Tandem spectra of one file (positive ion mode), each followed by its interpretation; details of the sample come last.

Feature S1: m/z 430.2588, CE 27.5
94.0657 (4, C6H8N+), 138.0551 (100, C7H8NO2+), 430.2579 (7, C25H36NO5+ (precursor))
Assignment: Composition C25H36NO5+; not identified further. (p = 0.97).

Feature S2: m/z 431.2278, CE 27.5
69.0343 (14, C4H5O+), 71.0499 (5, C4H7O+), 81.0706 (7, C6H9+), 83.0498 (5, C5H7O+), 85.0291 (11, C4H5O2+), 93.0706 (6, C7H9+), 95.0861 (5, C7H11+), 97.0290 (5, C5H5O2+), 105.0703 (5, C8H9+), 107.0861 (9, C8H11+), 109.0652 (9, C7H9O+), 109.1015 (15, C8H13+), 119.0861 (8, C9H11+), 121.1013 (13, C9H13+), 123.0805 (7, C8H11O+), 131.0857 (5, C10H11+), 133.1014 (6, C10H13+), 135.0806 (6, C9H11O+), 137.0962 (23, C9H13O+), 145.1013 (12, C11H13+), 147.1169 (5, C11H15+), 149.0962 (9, C10H13O+), 163.1118 (35, C11H15O+), 173.0962 (5, C12H13O+), 173.1325 (7, C13H17+), 175.1122 (5, C12H15O+), 181.1222 (5, C11H17O2+), 187.1480 (9, C14H19+), 191.1431 (13, C13H19O+), 193.1230 (6, C12H17O2+), 205.1584 (13, C14H21O+), 207.1385 (6, C13H19O2+), 215.1430 (15, C15H19O+), 233.1537 (65, C15H21O2+), 251.1643 (73, C15H23O3+), 269.1748 (100, C15H25O4+)
Assignment: C21H35O9+; most likely C21H34O9 as [M+H]+. No structure assigned. (p = 0.90).
Possible structures for C21H34O9 [M+H]+ (probability): CC1=C2CC(=O)C(C)C2CC(O)(C(C)(C)O)C(OC2OC(CO)C(O)C(O)C2O)C1: 8% | CC1=C2CC(O)(C(C)(C)O)C(OC3OC(CO)C(O)C(O)C3O)CCC2C(C)C1=O: 4% | not listed: 88%

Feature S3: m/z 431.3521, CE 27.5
55.0550 (6, C4H7+), 57.0708 (24, C4H9+), 69.0705 (9, C5H9+), 71.0864 (17, C5H11+), 81.0708 (9, C6H9+), 83.0498 (5, C5H7O+), 83.0860 (6, C6H11+), 85.1016 (9, C6H13+), 91.0546 (4, C7H7+), 93.0704 (7, C7H9+), 95.0858 (11, C7H11+), 109.0648 (4), 121.0650 (4), 123.0806 (4, C8H11O+), 137.0597 (19, C8H9O2+), 139.0751 (5, C8H11O2+), 147.0807 (4), 149.0598 (5, C9H9O2+), 151.0754 (36, C9H11O2+), 165.0543 (10, C9H9O3+), 165.0911 (12, C10H13O2+), 167.0704 (100, C9H11O3+), 175.0752 (8, C11H11O2+), 177.0911 (6, C11H13O2+), 179.0709 (4), 179.1067 (4, C11H15O2+), 181.0859 (5, C10H13O3+), 189.0913 (11, C12H13O2+), 193.0859 (8, C11H13O3+), 203.1066 (6, C13H15O2+), 207.1017 (14, C12H15O3+), 217.1220 (4, C14H17O2+), 221.1171 (7, C13H17O3+), 403.3586 (4, C27H47O2+ loss of CO), 413.3396 (7), 431.3521 (57, C28H47O3+ (precursor))
Assignment: Composition C28H47O3+; not identified further. (p = 0.99).

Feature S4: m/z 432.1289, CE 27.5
69.0343 (3), 78.0346 (5, C5H4N+), 81.0342 (6, C5H5O+), 91.0548 (8, C7H7+), 106.0291 (21, C6H4NO+), 109.0288 (4, C6H5O2+), 119.0494 (20, C8H7O+), 121.0650 (9, C8H9O+), 123.0443 (7, C7H7O2+), 124.0395 (37, C6H6NO2+), 147.0441 (100, C9H7O2+), 250.0713 (9, C12H12NO5+), 268.0816 (22, C12H14NO6+), 414.1183 (5, C21H20NO8+ loss of H2O), 432.1281 (10, C21H22NO9+ (precursor))
Assignment: C21H22NO9+; most likely C21H21NO9 as [M+H]+. No structure assigned. (p = 0.91).
Possible structures for C21H21NO9 [M+H]+ (probability): O=C(C=Cc1ccc(O)cc1)OC1OC(COC(=O)c2cccnc2)C(O)C(O)C1O (in silico): 15% | O=C(C=Cc1ccc(O)cc1)OCC1OC(OC(=O)c2cccnc2)C(O)C(O)C1O (in silico): 4% | not listed: 81%

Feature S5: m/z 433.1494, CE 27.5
65.0394 (8, C5H5+), 79.0550 (7, C6H7+), 85.0291 (5, C4H5O2+), 95.0497 (6, C6H7O+), 97.0653 (3), 105.0703 (7, C8H9+), 107.0496 (18, C7H7O+), 110.0366 (4), 123.0444 (7, C7H7O2+), 124.0520 (3), 125.0601 (3), 133.0648 (8, C9H9O+), 142.0266 (3), 161.0598 (12, C10H9O2+), 167.0705 (22, C9H11O3+), 181.0495 (100, C9H9O4+), 193.0860 (15, C11H13O3+), 221.0808 (34, C12H13O4+), 249.0760 (19, C13H13O5+), 403.1389 (86, C21H23O8+ loss of CH2O), 433.1488 (3, C22H25O9+ (precursor))
Assignment: C22H25O9+; most likely C22H24O9 as [M+H]+. No structure assigned. (p = 0.85).
Possible structures for C22H24O9 [M+H]+ (probability): C=C(C(=O)c1cc(OC)c(O)c(OC)c1)C(CO)C(=O)c1cc(OC)c(O)c(OC)c1: 18% | COc1cc(C2OC(=O)C3C(c4cc(OC)c(O)c(OC)c4)OCC23)cc(OC)c1O (in silico): 9% | not listed: 73%

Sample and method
Organism listed for the study: Coffea arabica
Acquired on: Q Exactive
Title: Reference metabolome of Coffea arabica, several tissues, redundant spectra removed
